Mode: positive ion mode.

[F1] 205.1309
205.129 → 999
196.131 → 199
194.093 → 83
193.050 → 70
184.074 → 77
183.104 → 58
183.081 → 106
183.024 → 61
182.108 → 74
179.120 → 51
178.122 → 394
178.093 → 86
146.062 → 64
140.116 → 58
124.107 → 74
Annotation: Unassigned. Eluted at 2.8 min.

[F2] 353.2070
291.171 → 55
183.085 → 177
182.080 → 646 "C9H12NO3+"
166.085 → 75 "C9H12NO2+"
165.071 → 63
164.070 → 999 "C9H10NO2+"
137.077 → 64
136.075 → 672 "C8H10NO+"
126.090 → 46 "C7H12NO+"
124.076 → 68 "C7H10NO+"
83.085 → 79 "C6H11+"
Annotation: Best ion formula, uncertain: C18H29N2O5+. (p = 0.71). Eluted at 2.8 min.

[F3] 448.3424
448.346 → 64 "precursor"
432.339 → 45
431.336 → 211
430.332 → 999 "C27H44NO3+ (H2O lost)"
428.316 → 89
273.220 → 50 "C19H29O+"
161.132 → 74 "C12H17+"
128.070 → 121 "C6H10NO2+"
100.075 → 40 "C5H10NO+"
Annotation: The ion is C27H46NO4+. (p = 1.00). Eluted at 2.9 min.

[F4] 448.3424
431.335 → 241
430.331 → 999 "C27H44NO3+ (H2O lost)"
161.131 → 78 "C12H17+"
128.070 → 214 "C6H10NO2+"
Annotation: The ion is C27H46NO4+. (p = 1.00). Eluted at 2.9 min.

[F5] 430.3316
430.332 → 999 "precursor"
283.181 → 10
274.224 → 12
273.219 → 33 "C19H29O+"
255.209 → 22 "C19H27+"
173.133 → 14 "C13H17+"
161.132 → 82 "C12H17+"
158.116 → 11 "C8H16NO2+"
158.060 → 12 "C10H8NO+"
156.101 → 23 "C8H14NO2+"
147.116 → 27 "C11H15+"
140.107 → 20 "C8H14NO+"
133.102 → 10 "C10H13+"
129.073 → 20
128.070 → 190 "C6H10NO2+"
121.099 → 10
116.072 → 13
109.100 → 19 "C8H13+"
107.085 → 13 "C8H11+"
100.073 → 21
97.052 → 10
95.053 → 10
Annotation: The ion is C27H44NO3+. (p = 0.99). Eluted at 2.9 min.

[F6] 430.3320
430.331 → 999 "precursor"
428.314 → 17
274.225 → 20
273.223 → 64
271.214 → 20
255.211 → 52 "C19H27+"
223.123 → 16
191.085 → 19 "C15H11+"
180.098 → 18
173.132 → 21 "C13H17+"
164.098 → 18
162.137 → 33
161.132 → 81 "C12H17+"
159.114 → 30
143.080 → 16
135.116 → 16 "C10H15+"
128.069 → 360 "C6H10NO2+"
122.092 → 17
107.083 → 17
100.075 → 36 "C5H10NO+"
91.054 → 19 "C7H7+"
82.063 → 19
Annotation: The ion is C27H44NO3+. (p = 0.95). Eluted at 2.9 min.

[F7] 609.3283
609.328 → 101
486.253 → 49
484.248 → 82 "C31H34NO4+"
319.165 → 194 "C17H23N2O4+"
317.147 → 50 "C17H21N2O4+"
305.192 → 63
304.174 → 116
303.169 → 710 "C17H23N2O3+"
182.106 → 58
182.070 → 41 "C11H8N3+"
181.102 → 104
180.102 → 999 "C10H14NO2+"
164.068 → 75
162.093 → 43
138.092 → 99 "C8H12NO+"
136.075 → 80 "C8H10NO+"
124.075 → 171 "C7H10NO+"
120.080 → 93 "C8H10N+"
Annotation: Likely formula C33H44N4O7 ([M+H]+, ion C33H45N4O7+). (p = 0.90). Eluted at 3.0 min.
Structure candidates for C33H44N4O7 [M+H]+, most likely first: CCC1=C(C)C(Cc2[nH]c(Cc3[nH]c(CC4NC(=O)C(C)=C4CCO)c(C)c3CCC(=O)O)c(CCC(=O)O)c2C)NC1=O, p=0.30 | CC=C1C(=O)NC(Cc2[nH]c(Cc3[nH]c(=CC4NC(=O)C(C)C4CC)c(=CO)c3CCC(=O)O)c(CCC(=O)O)c2C)C1C, p=0.05 | something else, p=0.65

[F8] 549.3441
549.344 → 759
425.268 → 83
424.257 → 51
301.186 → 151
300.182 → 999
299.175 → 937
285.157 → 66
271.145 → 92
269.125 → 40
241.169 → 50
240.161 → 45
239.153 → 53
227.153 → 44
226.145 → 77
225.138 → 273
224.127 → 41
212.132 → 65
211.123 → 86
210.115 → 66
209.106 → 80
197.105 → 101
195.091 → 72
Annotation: Unknown. Eluted at 3.0 min.

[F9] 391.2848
373.271 → 153 "C24H37O3+ (H2O lost)"
356.266 → 211
355.263 → 999 "C24H35O2+ (2 H2O lost)"
338.253 → 87
263.184 → 73
241.199 → 140
211.149 → 83 "C16H19+"
207.140 → 100
187.149 → 88
161.131 → 94
159.115 → 158
157.105 → 94
147.116 → 220 "C11H15+"
133.100 → 96 "C10H13+"
131.085 → 121 "C10H11+"
128.066 → 80
121.099 → 104
119.082 → 157
109.102 → 78
93.069 → 76 "C7H9+"
91.052 → 77
81.071 → 153
Annotation: The ion is C24H39O4+. (p = 1.00). Eluted at 3.1 min.

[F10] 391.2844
374.275 → 124
373.275 → 282
356.267 → 233
355.262 → 999 "C24H35O2+ (2 H2O lost)"
337.253 → 412 "C24H33O+ (3 H2O lost)"
247.169 → 126 "C16H23O2+"
245.151 → 102
213.163 → 117 "C16H21+"
211.148 → 137 "C16H19+"
207.137 → 108 "C13H19O2+"
203.045 → 120
201.049 → 111
175.144 → 165
161.130 → 177
147.116 → 161 "C11H15+"
145.100 → 135 "C11H13+"
131.081 → 101
121.101 → 113 "C9H13+"
119.083 → 263
109.099 → 97
105.068 → 190
93.069 → 143 "C7H9+"
Annotation: The ion is C24H39O4+. (p = 1.00). Eluted at 3.2 min.

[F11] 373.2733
373.275 → 874 "precursor"
356.269 → 473 "C24H36O2+•"
355.262 → 999 "C24H35O2+ (H2O lost)"
261.189 → 124
247.167 → 387 "C16H23O2+"
237.163 → 153
213.159 → 172
211.145 → 239
201.162 → 141 "C15H21+"
199.142 → 175
169.100 → 129 "C13H13+"
161.131 → 169
159.117 → 158
157.100 → 113 "C12H13+"
155.089 → 115
147.114 → 213
133.101 → 273 "C10H13+"
132.091 → 93
131.085 → 165 "C10H11+"
119.086 → 174 "C9H11+"
107.087 → 156
105.069 → 179 "C8H9+"
Annotation: The ion is C24H37O3+. Likely class: Steroids and steroid derivatives. (p = 1.00). Eluted at 3.2 min.

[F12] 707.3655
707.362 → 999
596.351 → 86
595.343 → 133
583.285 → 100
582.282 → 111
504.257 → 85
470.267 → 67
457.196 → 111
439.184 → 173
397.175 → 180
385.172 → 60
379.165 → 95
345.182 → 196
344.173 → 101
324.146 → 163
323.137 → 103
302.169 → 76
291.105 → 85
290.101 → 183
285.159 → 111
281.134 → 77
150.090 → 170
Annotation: Unknown. Eluted at 3.2 min.

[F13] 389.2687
389.270 → 384 "precursor"
372.260 → 116
371.258 → 473 "C24H35O3+ (H2O lost)"
354.250 → 211
353.248 → 999 "C24H33O2+ (2 H2O lost)"
336.241 → 97
335.237 → 346 "C24H31O+ (3 H2O lost)"
317.225 → 78 "C24H29+ (H8O4 lost)"
271.169 → 131 "C18H23O2+"
253.159 → 43
245.153 → 159 "C16H21O2+"
227.142 → 56 "C16H19O+"
195.138 → 47 "C12H19O2+"
193.123 → 62
157.101 → 43 "C12H13+"
Annotation: The ion is C24H37O4+. Likely class: Steroids and steroid derivatives. (p = 1.00). Eluted at 3.2 min.

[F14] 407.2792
390.271 → 53
389.268 → 259 "C24H37O4+ (H2O lost)"
372.261 → 79
371.257 → 397
354.251 → 274
353.247 → 999 "C24H33O2+ (3 H2O lost)"
335.237 → 162 "C24H31O+ (H8O4 lost)"
325.251 → 65 "C23H33O+ (CH6O4 lost)"
307.241 → 171 "C23H31+"
271.167 → 50
245.154 → 64 "C16H21O2+"
243.137 → 156
231.175 → 57
213.163 → 96 "C16H21+"
199.149 → 45
197.132 → 50 "C15H17+"
157.101 → 47 "C12H13+"
Annotation: Tentative: 3-alpha-7-beta-12-keto (C24H38O5, [M+H]+), CC(CCC(=O)O)C1CCC2C3C(O)CC4CC(O)CCC4(C)C3CC(=O)C12C, or a close isomer. Eluted at 3.2 min.

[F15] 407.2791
390.272 → 58
389.270 → 188
372.261 → 78
371.257 → 337 "C24H35O3+ (2 H2O lost)"
354.251 → 240
353.247 → 999 "C24H33O2+ (3 H2O lost)"
336.239 → 40
335.236 → 179 "C24H31O+ (H8O4 lost)"
325.252 → 64 "C23H33O+ (CH6O4 lost)"
308.244 → 65
307.242 → 173 "C23H31+"
245.156 → 48
243.138 → 150
231.174 → 44 "C16H23O+"
213.164 → 71 "C16H21+"
Annotation: Tentative: 3-alpha-7-beta-12-keto (C24H38O5, [M+H]+), CC(CCC(=O)O)C1CCC2C3C(O)CC4CC(O)CCC4(C)C3CC(=O)C12C, or a close isomer. Eluted at 3.3 min.

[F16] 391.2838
374.277 → 50
373.271 → 115 "C24H37O3+ (H2O lost)"
356.264 → 204
355.262 → 999 "C24H35O2+ (2 H2O lost)"
337.247 → 75
247.167 → 42 "C16H23O2+"
245.149 → 47
239.179 → 43
213.163 → 167 "C16H21+"
199.147 → 47 "C15H19+"
193.121 → 47 "C12H17O2+"
171.117 → 44 "C13H15+"
161.131 → 50
159.117 → 128 "C12H15+"
147.116 → 104 "C11H15+"
145.101 → 122 "C11H13+"
143.084 → 55 "C11H11+"
133.101 → 58 "C10H13+"
131.084 → 40 "C10H11+"
119.084 → 103
93.070 → 56 "C7H9+"
Annotation: The ion is C24H39O4+. (p = 1.00). Eluted at 3.5 min.

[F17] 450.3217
432.307 → 68 "C26H42NO4+ (H2O lost)"
430.332 → 218
415.302 → 195
414.300 → 999 "C26H40NO3+ (2 H2O lost)"
413.306 → 102
339.268 → 109 "C24H35O+"
201.162 → 112 "C15H21+"
199.147 → 81 "C15H19+"
185.131 → 64
175.145 → 65
171.115 → 83 "C13H15+"
161.132 → 85 "C12H17+"
145.102 → 75
135.118 → 65
133.099 → 75
131.084 → 65
121.100 → 109 "C9H13+"
119.085 → 102 "C9H11+"
107.084 → 64
93.070 → 84 "C7H9+"
81.070 → 79 "C6H9+"
76.039 → 87 "C2H6NO2+"
Annotation: The ion is C26H44NO5+. (p = 1.00). Eluted at 3.5 min.

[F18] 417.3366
417.336 → 289 "precursor"
415.315 → 73
400.330 → 219
399.325 → 999 "C27H43O2+ (H2O lost)"
397.305 → 104
381.321 → 175
358.281 → 70
357.280 → 205
255.213 → 168
213.163 → 96 "C16H21+"
199.149 → 85
187.149 → 71
185.133 → 71
183.116 → 79 "C14H15+"
173.133 → 73
157.098 → 93
147.117 → 180 "C11H15+"
145.099 → 139
143.086 → 70
121.100 → 98 "C9H13+"
109.101 → 75 "C8H13+"
93.071 → 120
Annotation: The ion is C27H45O3+. (p = 0.99). Eluted at 3.6 min.

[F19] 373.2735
373.273 → 247 "precursor"
357.278 → 443
356.272 → 161 "C24H36O2+•"
355.263 → 999 "C24H35O2+ (H2O lost)"
275.199 → 108 "C18H27O2+ (C6H10O lost)"
245.155 → 95
239.182 → 90
201.163 → 191 "C15H21+"
189.160 → 106
187.152 → 90
179.109 → 104
163.150 → 168
163.108 → 215
161.134 → 129
159.121 → 97
133.099 → 99
131.086 → 113 "C10H11+"
129.070 → 111 "C10H9+"
119.085 → 127 "C9H11+"
107.086 → 125 "C8H11+"
105.069 → 106 "C8H9+"
93.066 → 95
Annotation: The ion is C24H37O3+. Likely class: Steroids and steroid derivatives. (p = 0.99). Eluted at 3.6 min.

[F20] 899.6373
451.326 → 144
450.322 → 608 "C26H44NO5+"
433.314 → 122
432.312 → 438
416.322 → 41
415.305 → 307
414.301 → 999 "C26H40NO3+"
340.268 → 43
339.271 → 200
321.256 → 141 "C24H33+"
304.187 → 46
229.158 → 45 "C16H21O+"
215.178 → 109 "C16H23+"
211.149 → 58
201.165 → 43
Annotation: The ion is C52H87N2O10+. (p = 1.00). Eluted at 3.6 min.
